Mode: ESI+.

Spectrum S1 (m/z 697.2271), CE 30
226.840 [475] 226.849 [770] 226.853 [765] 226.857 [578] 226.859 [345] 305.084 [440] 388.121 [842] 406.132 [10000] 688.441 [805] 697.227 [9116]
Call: [M+Na]+ of C25H42N2O19: 6'-SLN, CC(=O)NC1C(O)OC(CO)C(OC2OC(COC3(C(=O)O)CC(O)C(NC(C)=O)C(C(O)C(O)CO)O3)C(O)C(O)C2O)C1O, or an isomer much like it. Likely class: Organooxygen compounds. Estimated probability 0.97.
Candidates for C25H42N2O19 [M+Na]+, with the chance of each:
- CC(=O)NC1C(O)OC(COC2(C(=O)O)CC(O)C(NC(C)=O)C(C(O)C(O)CO)O2)C(OC2OC(CO)C(O)C(O)C2O)C1O 7%
- 3'-SLN, CC(=O)NC1C(O)OC(CO)C(OC2OC(CO)C(O)C(OC3(C(=O)O)CC(O)C(NC(C)=O)C(C(O)C(O)CO)O3)C2O)C1O 7%
- CC(=O)NC1C(O)OC(CO)C(OC2OC(CO)C(OC3(C(=O)O)CC(O)C(NC(C)=O)C(C(O)C(O)CO)O3)C(O)C2O)C1O 7%
- 6'-SLN, CC(=O)NC1C(O)OC(CO)C(OC2OC(COC3(C(=O)O)CC(O)C(NC(C)=O)C(C(O)C(O)CO)O3)C(O)C(O)C2O)C1O 6%
- Adgggg, CC(=O)NC1C(O)CC(OC2C(O)C(CO)OC(OC3C(O)C(CO)OC(O)C3NC(C)=O)C2O)(C(=O)O)OC1C(O)C(O)CO 4%
- other 69%
Peaks:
- 697.227 C25H42N2NaO19+ precursor
- 406.132 C14H25NNaO11+
- 388.121 C14H23NNaO10+
- 305.084 C10H18NaO9+

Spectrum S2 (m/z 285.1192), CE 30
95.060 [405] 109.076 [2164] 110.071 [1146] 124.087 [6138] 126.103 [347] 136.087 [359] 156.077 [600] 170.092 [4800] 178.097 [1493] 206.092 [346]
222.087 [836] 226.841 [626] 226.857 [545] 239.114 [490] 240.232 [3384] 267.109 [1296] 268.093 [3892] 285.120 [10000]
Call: Likely formula C11H16N4O5 ([M+H]+, ion C11H17N4O5+). Estimated probability 1.00.
Peaks:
- 285.120 C11H17N4O5+ precursor
- 268.093 C11H14N3O5+
- 267.109 C11H15N4O4+
- 239.114 C10H15N4O3+
- 222.087 C10H12N3O3+
- 206.092 C10H12N3O2+
- 178.097 C9H12N3O+
- 170.092 C7H12N3O2+
- 156.077 C6H10N3O2+
- 136.087 C7H10N3+
- 126.103 C6H12N3+
- 124.087 C6H10N3+
- 110.071 C5H8N3+
- 109.076 C6H9N2+
- 95.060 C5H7N2+

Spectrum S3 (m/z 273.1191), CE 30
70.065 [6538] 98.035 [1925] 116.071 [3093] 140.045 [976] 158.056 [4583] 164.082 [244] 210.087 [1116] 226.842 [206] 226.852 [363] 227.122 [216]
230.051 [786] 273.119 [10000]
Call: Likely formula C10H16N4O5 ([M+H]+, ion C10H17N4O5+). Likely class: Carboxylic acids and derivatives. Estimated probability 0.95.
Candidates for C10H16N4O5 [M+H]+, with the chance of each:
- NC(CCCN=C1NC(=O)C(CC(=O)O)N1)C(=O)O (in silico) 21%
- other 79%
Peaks:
- 273.119 C10H17N4O5+ precursor
- 210.087 C9H12N3O3+
- 158.056 C5H8N3O3+
- 140.045 C5H6N3O2+
- 116.071 C5H10NO2+
- 98.035 C3H4N3O+
- 70.065 C4H8N+

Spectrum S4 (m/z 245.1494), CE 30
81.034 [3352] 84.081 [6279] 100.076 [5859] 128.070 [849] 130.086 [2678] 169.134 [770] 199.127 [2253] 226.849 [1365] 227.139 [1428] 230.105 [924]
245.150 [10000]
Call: The ion is C11H21N2O4+. Likely class: Carboxylic acids and derivatives. Estimated probability 0.99.
Peaks:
- 245.150 C11H21N2O4+ precursor
- 227.139 C11H19N2O3+
- 169.134 C9H17N2O+
- 130.086 C6H12NO2+
- 128.070 C6H10NO2+
- 100.076 C5H10NO+
- 84.081 C5H10N+
- 81.034 C5H5O+

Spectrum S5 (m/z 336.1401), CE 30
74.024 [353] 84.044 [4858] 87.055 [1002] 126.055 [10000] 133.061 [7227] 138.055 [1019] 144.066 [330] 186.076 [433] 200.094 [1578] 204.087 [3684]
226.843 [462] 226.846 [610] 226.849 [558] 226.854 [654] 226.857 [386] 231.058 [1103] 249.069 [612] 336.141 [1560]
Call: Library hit: Aspartylglycosamine; C12H21N3O8; [M+H]+; CC(=O)NC1C(NC(=O)CC(N)C(=O)O)OC(CO)C(O)C1O. Class: Lipids and lipid-like molecules > Fatty Acyls.
Peaks:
- 336.141 C12H22N3O8+ precursor
- 204.087 C8H14NO5+ HexNAc oxonium
- 186.076 C8H12NO4+
- 144.066 C6H10NO3+
- 138.055 C7H8NO2+
- 133.061 C4H9N2O3+ (*NC(=O)CC(N)C(=O)O)
- 126.055 C6H8NO2+
- 87.055 C3H7N2O+
- 84.044 C4H6NO+
- 74.024 C2H4NO2+

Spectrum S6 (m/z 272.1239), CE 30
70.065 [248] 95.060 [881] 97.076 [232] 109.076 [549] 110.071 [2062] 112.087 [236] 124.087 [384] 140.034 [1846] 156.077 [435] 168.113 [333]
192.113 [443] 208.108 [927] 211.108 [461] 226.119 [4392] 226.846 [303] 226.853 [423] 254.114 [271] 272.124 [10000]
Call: Likely formula C11H17N3O5 ([M+H]+, ion C11H18N3O5+). Likely class: Carboxylic acids and derivatives. Estimated probability 0.92.
Candidates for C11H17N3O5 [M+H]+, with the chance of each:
- NC(Cc1cn(C2CC(O)C(CO)O2)cn1)C(=O)O (in silico) 12%
- other 88%
Peaks:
- 272.124 C11H18N3O5+ precursor
- 254.114 C11H16N3O4+
- 226.119 C10H16N3O3+
- 211.108 C10H15N2O3+
- 208.108 C10H14N3O2+
- 192.113 C10H14N3O+
- 168.113 C8H14N3O+
- 156.077 C6H10N3O2+
- 140.034 C6H6NO3+
- 124.087 C6H10N3+
- 112.087 C5H10N3+
- 110.071 C5H8N3+
- 109.076 C6H9N2+
- 97.076 C5H9N2+
- 95.060 C5H7N2+
- 70.065 C4H8N+

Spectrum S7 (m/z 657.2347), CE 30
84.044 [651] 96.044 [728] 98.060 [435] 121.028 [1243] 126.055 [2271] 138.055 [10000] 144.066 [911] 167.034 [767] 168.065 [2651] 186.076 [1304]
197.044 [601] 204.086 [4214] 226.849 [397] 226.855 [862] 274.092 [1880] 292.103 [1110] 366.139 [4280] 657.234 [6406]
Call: The ion is C25H41N2O18+. Likely class: Organooxygen compounds. Estimated probability 1.00.
Peaks:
- 657.234 C25H41N2O18+ precursor
- 366.139 C14H24NO10+
- 292.103 C11H18NO8+
- 274.092 C11H16NO7+
- 204.086 C8H14NO5+
- 197.044 C9H9O5+
- 186.076 C8H12NO4+
- 168.065 C8H10NO3+
- 167.034 C8H7O4+
- 144.066 C6H10NO3+
- 138.055 C7H8NO2+
- 126.055 C6H8NO2+
- 121.028 C7H5O2+
- 98.060 C5H8NO+
- 96.044 C5H6NO+
- 84.044 C4H6NO+

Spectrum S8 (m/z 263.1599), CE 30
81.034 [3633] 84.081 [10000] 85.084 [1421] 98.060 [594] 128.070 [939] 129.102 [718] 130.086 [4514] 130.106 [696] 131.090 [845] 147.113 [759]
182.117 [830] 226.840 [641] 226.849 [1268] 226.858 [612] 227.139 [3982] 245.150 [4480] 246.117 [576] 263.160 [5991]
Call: Likely formula C11H22N2O5 ([M+H]+, ion C11H23N2O5+). Likely class: Carboxylic acids and derivatives. Estimated probability 0.96.
Peaks:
- 263.160 C11H23N2O5+ precursor
- 245.150 C11H21N2O4+
- 227.139 C11H19N2O3+
- 182.117 C10H16NO2+
- 147.113 C6H15N2O2+
- 130.086 C6H12NO2+
- 129.102 C6H13N2O+
- 128.070 C6H10NO2+
- 98.060 C5H8NO+
- 84.081 C5H10N+
- 81.034 C5H5O+

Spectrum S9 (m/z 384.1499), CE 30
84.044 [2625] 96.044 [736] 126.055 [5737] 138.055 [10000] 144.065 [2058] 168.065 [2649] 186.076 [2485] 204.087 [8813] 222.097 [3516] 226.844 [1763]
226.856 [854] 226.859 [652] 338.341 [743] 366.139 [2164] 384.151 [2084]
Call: Neutral formula C14H25NO11 ([M+H]+); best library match Glycan Lacto-N-biose, SMILES C(O)C1OC(OC2C(O)C(CO)OC(O)C2NC(C)=O)C(O)C(O)C1O. The spectrum does not separate it from Gal.beta.1-4GlcNAc (CC(=O)NC1C(O)OC(CO)C(OC2OC(CO)C(O)C(O)C2O)C1O). Class: Organic oxygen compounds > Organooxygen compounds.
Peaks:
- 384.151 C14H26NO11+ precursor
- 222.097 C8H16NO6+
- 204.087 C8H14NO5+
- 186.076 C8H12NO4+
- 168.065 C8H10NO3+
- 144.065 C6H10NO3+
- 138.055 C7H8NO2+
- 126.055 C6H8NO2+
- 84.044 C4H6NO+

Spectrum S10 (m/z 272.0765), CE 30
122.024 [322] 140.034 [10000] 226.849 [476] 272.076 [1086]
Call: C11H14NO7+ fits the precursor and fragments; [M+H]+ of C11H13NO7. Structure not assigned.
Peaks:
- 272.076 C11H14NO7+ precursor
- 140.034 C6H6NO3+

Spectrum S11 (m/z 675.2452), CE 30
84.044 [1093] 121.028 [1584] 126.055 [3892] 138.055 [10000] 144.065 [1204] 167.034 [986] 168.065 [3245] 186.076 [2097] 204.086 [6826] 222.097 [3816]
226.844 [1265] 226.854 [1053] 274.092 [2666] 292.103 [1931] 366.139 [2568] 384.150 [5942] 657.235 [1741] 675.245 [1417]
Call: [M+H]+ of C25H42N2O19: 3'-SLN, CC(=O)NC1C(O)OC(CO)C(OC2OC(CO)C(O)C(OC3(C(=O)O)CC(O)C(NC(C)=O)C(C(O)C(O)CO)O3)C2O)C1O, or an isomer much like it. Estimated probability 0.98.
Peaks:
- 675.245 C25H43N2O19+ precursor
- 657.235 C25H41N2O18+
- 384.150 C14H26NO11+
- 366.139 C14H24NO10+
- 292.103 C11H18NO8+
- 274.092 C11H16NO7+
- 222.097 C8H16NO6+
- 204.086 C8H14NO5+
- 186.076 C8H12NO4+
- 168.065 C8H10NO3+
- 167.034 C8H7O4+
- 144.065 C6H10NO3+
- 138.055 C7H8NO2+
- 126.055 C6H8NO2+
- 121.028 C7H5O2+
- 84.044 C4H6NO+

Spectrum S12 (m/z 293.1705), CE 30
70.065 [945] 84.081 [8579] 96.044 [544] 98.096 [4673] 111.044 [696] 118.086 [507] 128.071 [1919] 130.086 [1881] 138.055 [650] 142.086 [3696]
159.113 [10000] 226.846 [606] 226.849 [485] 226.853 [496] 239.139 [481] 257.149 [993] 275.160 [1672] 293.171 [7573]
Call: Likely formula C12H24N2O6 ([M+H]+, ion C12H25N2O6+). Likely class: Carboxylic acids and derivatives. Estimated probability 0.97.
Peaks:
- 293.171 C12H25N2O6+ precursor
- 275.160 C12H23N2O5+
- 257.149 C12H21N2O4+
- 239.139 C12H19N2O3+
- 159.113 C7H15N2O2+
- 142.086 C7H12NO2+
- 138.055 C7H8NO2+
- 130.086 C6H12NO2+
- 128.071 C6H10NO2+
- 118.086 C5H12NO2+
- 111.044 C6H7O2+
- 98.096 C6H12N+
- 96.044 C5H6NO+
- 84.081 C5H10N+
- 70.065 C4H8N+

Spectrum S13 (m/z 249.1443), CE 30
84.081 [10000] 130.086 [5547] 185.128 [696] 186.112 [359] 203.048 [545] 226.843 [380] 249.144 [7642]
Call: Likely formula C10H20N2O5 ([M+H]+, ion C10H21N2O5+). Likely class: Carboxylic acids and derivatives. Estimated probability 0.97.
Candidates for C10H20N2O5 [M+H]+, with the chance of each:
- NC(CCCCNCC(=O)C(O)CO)C(=O)O 28%
- CC(O)C(NC(CCCCN)C(=O)O)C(=O)O (in silico) 4%
- other 68%
Peaks:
- 249.144 C10H21N2O5+ precursor
- 185.128 C9H17N2O2+
- 130.086 C6H12NO2+
- 84.081 C5H10N+

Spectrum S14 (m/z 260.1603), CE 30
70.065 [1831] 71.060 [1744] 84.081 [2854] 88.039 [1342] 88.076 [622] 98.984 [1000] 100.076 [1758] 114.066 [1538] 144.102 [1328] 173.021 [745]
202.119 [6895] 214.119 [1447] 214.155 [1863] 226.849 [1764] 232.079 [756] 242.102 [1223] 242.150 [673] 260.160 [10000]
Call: Likely formula C11H21N3O4 ([M+H]+, ion C11H22N3O4+). Likely class: Carboxylic acids and derivatives. Estimated probability 0.85.
Peaks:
- 260.160 C11H22N3O4+ precursor
- 242.150 C11H20N3O3+
- 214.155 C10H20N3O2+
- 214.119 C9H16N3O3+
- 202.119 C8H16N3O3+
- 144.102 C7H14NO2+
- 114.066 C4H8N3O+
- 100.076 C5H10NO+
- 88.076 C4H10NO+
- 88.039 C3H6NO2+
- 84.081 C5H10N+
- 71.060 C3H7N2+
- 70.065 C4H8N+

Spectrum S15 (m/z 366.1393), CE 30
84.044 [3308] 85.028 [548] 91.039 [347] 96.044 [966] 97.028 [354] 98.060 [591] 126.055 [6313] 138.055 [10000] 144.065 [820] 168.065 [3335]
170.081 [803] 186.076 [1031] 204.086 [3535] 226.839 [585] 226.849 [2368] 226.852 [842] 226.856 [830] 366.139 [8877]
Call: The ion is C14H24NO10+. Likely class: Organooxygen compounds. Estimated probability 1.00.
Peaks:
- 366.139 C14H24NO10+ precursor
- 204.086 C8H14NO5+
- 186.076 C8H12NO4+
- 170.081 C8H12NO3+
- 168.065 C8H10NO3+
- 144.065 C6H10NO3+
- 138.055 C7H8NO2+
- 126.055 C6H8NO2+
- 98.060 C5H8NO+
- 96.044 C5H6NO+
- 85.028 C4H5O2+
- 84.044 C4H6NO+

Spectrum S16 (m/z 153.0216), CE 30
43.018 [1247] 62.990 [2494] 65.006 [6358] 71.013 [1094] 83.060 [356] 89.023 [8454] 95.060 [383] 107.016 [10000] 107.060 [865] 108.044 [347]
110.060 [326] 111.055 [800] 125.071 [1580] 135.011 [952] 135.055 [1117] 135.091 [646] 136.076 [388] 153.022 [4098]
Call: Likely formula C4H8O4S ([M+H]+, ion C4H9O4S+). Estimated probability 0.97.
Candidates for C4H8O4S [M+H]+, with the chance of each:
- 2-hydroxy-3-methylsulfinylpropanoic acid, C[S+]([O-])CC(O)C(=O)O (in silico) 20%
- 3-Hydroxy-3-(methyl-sulphinyl)-propanoic acid, C[S+]([O-])C(O)CC(=O)O 5%
- other 75%
Peaks:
- 153.022 C4H9O4S+ precursor
- 135.011 C4H7O3S+
- 107.016 C3H7O2S+
- 89.023 C3H5O3+
- 71.013 C3H3O2+
- 65.006 CH5OS+
- 62.990 CH3OS+
- 43.018 C2H3O+

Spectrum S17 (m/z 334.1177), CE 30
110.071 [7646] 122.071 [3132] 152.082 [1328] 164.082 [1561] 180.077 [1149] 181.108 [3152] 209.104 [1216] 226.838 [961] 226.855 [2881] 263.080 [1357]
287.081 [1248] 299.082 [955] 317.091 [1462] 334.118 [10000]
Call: Likely formula C11H19N5O5S ([M+H]+, ion C11H20N5O5S+). Likely class: Peptidomimetics. Estimated probability 0.98.
Candidates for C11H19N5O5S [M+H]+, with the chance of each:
- NCCC(=O)NC(Cc1cnc[nH]1)C(=O)NCCS(=O)(=O)O (in silico) 24%
- other 76%
Peaks:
- 334.118 C11H20N5O5S+ precursor
- 317.091 C11H17N4O5S+
- 287.081 C10H15N4O4S+
- 263.080 C8H15N4O4S+
- 209.104 C9H13N4O2+
- 181.108 C8H13N4O+
- 180.077 C8H10N3O2+
- 164.082 C8H10N3O+
- 152.082 C7H10N3O+
- 122.071 C6H8N3+
- 110.071 C5H8N3+

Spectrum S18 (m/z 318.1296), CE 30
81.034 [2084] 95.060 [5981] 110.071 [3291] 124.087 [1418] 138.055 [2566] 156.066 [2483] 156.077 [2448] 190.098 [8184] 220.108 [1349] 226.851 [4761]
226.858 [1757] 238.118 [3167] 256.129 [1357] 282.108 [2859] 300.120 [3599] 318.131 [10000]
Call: Likely formula C12H19N3O7 ([M+H]+, ion C12H20N3O7+). Likely class: Carboxylic acids and derivatives. Estimated probability 0.94.
Candidates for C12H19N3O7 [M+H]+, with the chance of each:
- <small>D</small>-Fructose-<small>L</small>-histidine, O=C(O)C(Cc1cnc[nH]1)NCC(=O)C(O)C(O)C(O)CO 19%
- N-(1-Deoxy-1-fructosyl)histidine, O=C(O)C(Cc1c[nH]cn1)NCC1(O)OC(CO)C(O)C1O 12%
- O=C(O)C(Cc1cnc[nH]1)NCC1(O)OCC(O)C(O)C1O 5%
- other 64%
Peaks:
- 318.131 C12H20N3O7+ precursor
- 300.120 C12H18N3O6+
- 282.108 C12H16N3O5+
- 256.129 C11H18N3O4+
- 238.118 C11H16N3O3+
- 220.108 C11H14N3O2+
- 190.098 C10H12N3O+
- 156.077 C6H10N3O2+
- 156.066 C7H10NO3+
- 138.055 C7H8NO2+
- 124.087 C6H10N3+
- 110.071 C5H8N3+
- 95.060 C5H7N2+
- 81.034 C5H5O+

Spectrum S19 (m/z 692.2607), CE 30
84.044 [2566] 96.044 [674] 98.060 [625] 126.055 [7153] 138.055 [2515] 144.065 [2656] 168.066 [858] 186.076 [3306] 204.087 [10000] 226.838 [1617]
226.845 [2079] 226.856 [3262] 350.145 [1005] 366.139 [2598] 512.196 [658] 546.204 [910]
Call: Likely formula C26H45NO20 ([M+H]+, ion C26H46NO20+). Likely class: Organooxygen compounds. Estimated probability 0.97.
Peaks:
- 546.204 C20H36NO16+
- 512.196 C20H34NO14+
- 366.139 C14H24NO10+
- 350.145 C14H24NO9+
- 204.087 C8H14NO5+
- 186.076 C8H12NO4+
- 168.066 C8H10NO3+
- 144.065 C6H10NO3+
- 138.055 C7H8NO2+
- 126.055 C6H8NO2+
- 98.060 C5H8NO+
- 96.044 C5H6NO+
- 84.044 C4H6NO+

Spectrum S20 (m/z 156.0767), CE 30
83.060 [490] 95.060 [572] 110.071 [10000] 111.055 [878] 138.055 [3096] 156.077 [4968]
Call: Level 2: histidine | C6H9N3O2 | [M+H]+ | NC(Cc1cnc[nH]1)C(=O)O. Class: Carboxylic acids and derivatives. Possibly an in-source product of S18.
Peaks:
- 156.077 C6H10N3O2+ precursor
- 110.071 C5H8N3+ histidine immonium
- 95.060 C5H7N2+
- 83.060 C4H7N2+ (*Cc1cnc[nH]1)

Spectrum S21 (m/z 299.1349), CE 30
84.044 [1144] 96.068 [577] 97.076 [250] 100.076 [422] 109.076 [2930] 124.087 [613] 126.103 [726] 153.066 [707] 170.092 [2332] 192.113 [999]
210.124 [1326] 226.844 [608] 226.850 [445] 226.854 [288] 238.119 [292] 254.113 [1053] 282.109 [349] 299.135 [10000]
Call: Likely formula C12H18N4O5 ([M+H]+, ion C12H19N4O5+). Likely class: Carboxylic acids and derivatives. Estimated probability 0.98.
Candidates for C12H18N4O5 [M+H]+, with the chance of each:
- Cn1cncc1CC(NC(=O)CCC(N)C(=O)O)C(=O)O (in silico) 15%
- other 85%
Peaks:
- 299.135 C12H19N4O5+ precursor
- 282.109 C12H16N3O5+
- 254.113 C11H16N3O4+
- 238.119 C11H16N3O3+
- 210.124 C10H16N3O2+
- 192.113 C10H14N3O+
- 170.092 C7H12N3O2+
- 153.066 C7H9N2O2+
- 126.103 C6H12N3+
- 124.087 C6H10N3+
- 109.076 C6H9N2+
- 100.076 C5H10NO+
- 97.076 C5H9N2+
- 84.044 C4H6NO+

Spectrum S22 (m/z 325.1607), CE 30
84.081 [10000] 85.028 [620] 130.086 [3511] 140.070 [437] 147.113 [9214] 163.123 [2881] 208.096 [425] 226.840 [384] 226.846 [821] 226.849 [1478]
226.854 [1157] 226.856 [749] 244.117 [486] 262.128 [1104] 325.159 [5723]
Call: Likely formula C12H24N2O8 ([M+H]+, ion C12H25N2O8+). Likely class: Carboxylic acids and derivatives. Estimated probability 0.96.
Candidates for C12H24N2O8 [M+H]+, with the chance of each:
- NC(CCCCNC(=O)C(O)C(O)C(O)C(O)CO)C(=O)O 36%
- NCCCCC(NC(=O)C(O)C(O)C(O)C(O)CO)C(=O)O 11%
- NCCCCC(N)C(=O)OCC(O)C(O)C(O)C(O)C(=O)O 7%
- NCCCCC(NC1(O)OC(CO)C(O)C(O)C1O)C(=O)O 7%
- NCCCCC(N)(C(=O)O)C1(O)OC(CO)C(O)C(O)C1O 4%
- other 35%
Peaks:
- 325.159 C12H25N2O8+ precursor
- 262.128 C11H20NO6+
- 208.096 C11H14NO3+
- 163.123 C10H15N2+
- 147.113 C6H15N2O2+
- 140.070 C7H10NO2+
- 130.086 C6H12NO2+
- 85.028 C4H5O2+
- 84.081 C5H10N+

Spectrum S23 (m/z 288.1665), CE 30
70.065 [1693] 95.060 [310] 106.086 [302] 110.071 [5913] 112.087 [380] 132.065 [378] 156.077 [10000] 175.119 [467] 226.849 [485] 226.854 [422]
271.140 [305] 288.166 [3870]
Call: Likely formula C11H21N5O4 ([M+H]+, ion C11H22N5O4+). Likely class: Carboxylic acids and derivatives. Estimated probability 0.74.
Peaks:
- 288.166 C11H22N5O4+ precursor
- 175.119 C6H15N4O2+
- 156.077 C6H10N3O2+
- 110.071 C5H8N3+
- 70.065 C4H8N+

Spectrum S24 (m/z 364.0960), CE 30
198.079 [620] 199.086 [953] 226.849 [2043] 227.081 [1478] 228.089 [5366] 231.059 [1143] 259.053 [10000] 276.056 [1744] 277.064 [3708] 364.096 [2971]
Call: Likely formula C16H17N3O5S ([M+H]+, ion C16H18N3O5S+). Estimated probability 0.74.
Peaks:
- 364.096 C16H18N3O5S+ precursor
- 277.064 C13H13N2O3S+
- 276.056 C13H12N2O3S+•
- 259.053 C13H11N2O2S+
- 231.059 C12H11N2OS+
- 228.089 C13H12N2O2+•
- 227.081 C13H11N2O2+
- 199.086 C12H11N2O+

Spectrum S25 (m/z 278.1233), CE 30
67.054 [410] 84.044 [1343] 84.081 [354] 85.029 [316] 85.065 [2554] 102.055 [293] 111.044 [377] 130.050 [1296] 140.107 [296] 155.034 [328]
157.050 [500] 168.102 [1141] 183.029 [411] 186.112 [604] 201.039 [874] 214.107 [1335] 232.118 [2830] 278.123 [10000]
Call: Likely formula C11H19NO7 ([M+H]+, ion C11H20NO7+). Likely class: Carboxylic acids and derivatives. Estimated probability 0.94.
Peaks:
- 278.123 C11H20NO7+ precursor
- 232.118 C10H18NO5+
- 214.107 C10H16NO4+
- 201.039 C8H9O6+
- 186.112 C9H16NO3+
- 183.029 C8H7O5+
- 168.102 C9H14NO2+
- 157.050 C7H9O4+
- 140.107 C8H14NO+
- 130.050 C5H8NO3+
- 111.044 C6H7O2+
- 102.055 C4H8NO2+
- 85.065 C5H9O+
- 85.029 C4H5O2+
- 84.081 C5H10N+
- 84.044 C4H6NO+
- 67.054 C5H7+

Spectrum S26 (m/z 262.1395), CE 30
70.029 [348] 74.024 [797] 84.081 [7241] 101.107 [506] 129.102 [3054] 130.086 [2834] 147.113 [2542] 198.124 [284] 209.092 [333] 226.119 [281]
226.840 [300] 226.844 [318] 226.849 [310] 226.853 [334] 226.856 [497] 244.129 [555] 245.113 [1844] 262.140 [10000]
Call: Likely formula C10H19N3O5 ([M+H]+, ion C10H20N3O5+). Likely class: Carboxylic acids and derivatives. Estimated probability 0.97.
Candidates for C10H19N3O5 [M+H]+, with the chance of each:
- Aspartylysine, NCCCCC(NC(=O)CC(N)C(=O)O)C(=O)O 48%
- Alpha-Aspartyl-lysine, NCCCCC(NC(=O)C(N)CC(=O)O)C(=O)O 3%
- other 49%
Peaks:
- 262.140 C10H20N3O5+ precursor
- 245.113 C10H17N2O5+
- 244.129 C10H18N3O4+
- 209.092 C10H13N2O3+
- 147.113 C6H15N2O2+
- 130.086 C6H12NO2+
- 129.102 C6H13N2O+
- 101.107 C5H13N2+
- 84.081 C5H10N+
- 74.024 C2H4NO2+
- 70.029 C3H4NO+

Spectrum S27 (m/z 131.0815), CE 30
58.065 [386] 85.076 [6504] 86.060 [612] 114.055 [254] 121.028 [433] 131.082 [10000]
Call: Likely formula C5H10N2O2 ([M+H]+, ion C5H11N2O2+). Likely class: Carboxylic acids and derivatives. Estimated probability 0.93.
Candidates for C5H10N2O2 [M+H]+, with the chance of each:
- 2-(1-aminoethylideneamino)propanoic acid, CC(N)=NC(C)C(=O)O 51%
- other 49%
Peaks:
- 131.082 C5H11N2O2+ precursor
- 86.060 C4H8NO+
- 85.076 C4H9N2+
- 58.065 C3H8N+

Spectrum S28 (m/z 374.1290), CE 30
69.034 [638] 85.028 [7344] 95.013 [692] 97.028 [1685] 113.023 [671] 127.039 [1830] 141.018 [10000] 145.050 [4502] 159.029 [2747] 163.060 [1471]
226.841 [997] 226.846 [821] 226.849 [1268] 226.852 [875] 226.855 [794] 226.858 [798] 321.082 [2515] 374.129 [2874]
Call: Likely formula C12H20O12 ([M+NH4]+, ion C12H24NO12+). Likely class: Organooxygen compounds. Estimated probability 0.96.
Peaks:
- 374.129 C12H24NO12+ precursor
- 321.082 C12H17O10+
- 163.060 C6H11O5+
- 159.029 C6H7O5+
- 145.050 C6H9O4+
- 141.018 C6H5O4+
- 127.039 C6H7O3+
- 113.023 C5H5O3+
- 97.028 C5H5O2+
- 95.013 C5H3O2+
- 85.028 C4H5O2+
- 69.034 C4H5O+

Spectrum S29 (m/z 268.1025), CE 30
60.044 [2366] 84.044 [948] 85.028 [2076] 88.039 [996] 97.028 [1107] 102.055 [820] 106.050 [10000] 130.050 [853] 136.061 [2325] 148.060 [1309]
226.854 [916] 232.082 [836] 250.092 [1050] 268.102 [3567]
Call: The ion is C9H18NO8+. Estimated probability 1.00.
Peaks:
- 268.102 C9H18NO8+ precursor
- 250.092 C9H16NO7+
- 232.082 C9H14NO6+
- 148.060 C5H10NO4+
- 130.050 C5H8NO3+
- 106.050 C3H8NO3+
- 102.055 C4H8NO2+
- 97.028 C5H5O2+
- 88.039 C3H6NO2+
- 85.028 C4H5O2+
- 84.044 C4H6NO+
- 60.044 C2H6NO+
